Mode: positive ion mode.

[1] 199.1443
TOP	172.1332 [C9H18NO2+ (loss of HCN)]
MID	125.0025, 100.0758 [C5H10NO+ (loss of C5H9NO)], 82.0652 [C5H8N+]
LOW	199.1442 [C10H19N2O2+ (precursor)], 176.0135, 158.0029, 154.1220, 106.9920, 98.0599 [C5H8NO+], 83.0491
Composition C10H19N2O2+; not identified further. Confidence 0.96. Elutes at 2.4 min.

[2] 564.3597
TOP	133.0859 [C6H13O3+], 89.0598 [C4H9O2+]
MID	177.1124 [C8H17O4+]
LOW	547.3349 [C24H51O13+ (loss of NH3)], 175.0968 [C8H15O4+], 131.0699 [C6H11O3+], 87.0442 [C4H7O2+]
Neutral formula C24H50O13 ([M+NH4]+); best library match dodecaethylene glycol, SMILES OCCOCCOCCOCCOCCOCCOCCOCCOCCOCCOCCOCCO. Elutes at 2.4 min.

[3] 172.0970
TOP	87.0442 [C4H7O2+ (loss of C4H7NO)]
MID	172.0971 [C8H14NO3+ (precursor)], 148.9771
LOW	130.9664, 125.9608, 107.9504, 101.0599, 89.9401
Composition C8H14NO3+; not identified further. Possibly formed in the source. Confidence 0.97. Elutes at 2.5 min.

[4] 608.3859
TOP	89.0598 [C4H9O2+]
HIGH	133.0860 [C6H13O3+]
MID	177.1122 [C8H17O4+], 87.0441 [C4H7O2+]
LOW	591.3606, 221.1384 [C10H21O5+], 175.0965, 131.0703
Formula C26H54O14, ion [M+NH4]+. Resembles HO-PEG13-OH (OCCOCCOCCOCCOCCOCCOCCOCCOCCOCCOCCOCCOCCO) but not peak for peak; possibly an isomer. Elutes at 2.5 min.

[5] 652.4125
TOP	89.0598 [C4H9O2+]
HIGH	133.0860 [C6H13O3+]
MID	177.1123 [C8H17O4+], 87.0441 [C4H7O2+]
LOW	635.3842, 131.0700 [C6H11O3+]
Formula C28H58O15, ion [M+NH4]+. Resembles HO-PEG14-OH (OCCOCCOCCOCCOCCOCCOCCOCCOCCOCCOCCOCCOCCOCCO) but not peak for peak; possibly an isomer. Elutes at 2.5 min.

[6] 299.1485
TOP	135.0804 [C9H11O+]
HIGH	129.0546 [C6H9O3+], 107.0855 [C8H11+]
MID	165.0758 [C6H13O5+], 147.0651 [C6H11O4+], 111.0441 [C6H7O2+], 85.0285 [C4H5O2+], 83.0493 [C5H7O+]
LOW	119.0856 [C9H11+], 103.0389 [C4H7O3+], 99.0441 [C5H7O2+], 91.0543, 87.0442 [C4H7O2+], 81.0337
Ion C15H23O6+, likely [M+H]+ of C15H22O6; structure open. Confidence 0.98. Elutes at 2.6 min.
Chance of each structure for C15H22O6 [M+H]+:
  Cc1ccc(C2OCC(O)C(C(O)C(O)CO)O2)cc1C (0.17)
  Cc1ccc(C2OC(CO)C(O)C(C(O)CO)O2)cc1C (0.08)
  Cc1ccc(C2OCC(O)C(C(O)C(O)CO)O2)c(C)c1 (0.06)
  not listed (0.69)

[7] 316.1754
TOP	135.0805 [C9H11O+]
HIGH	165.0762 [C6H13O5+], 129.0550 [C6H9O3+]
MID	147.0653 [C6H11O4+], 111.0443 [C6H7O2+], 107.0855 [C8H11+], 87.0441 [C4H7O2+], 83.0493 [C5H7O+]
LOW	118.8847, 76.8864
Ion C15H26NO6+, likely [M+NH4]+ of C15H22O6; structure open. Confidence 0.99. Elutes at 2.6 min.

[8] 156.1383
TOP	85.0648 [C5H9O+ (loss of C4H9N)]
LOW	156.1380 [C9H18NO+ (precursor)], 130.0639
Composition C9H18NO+; not identified further. Confidence 0.99. Elutes at 2.9 min.

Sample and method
Instrument: Q-Exactive
Run type: blank
Data set: Corn Time Laps II
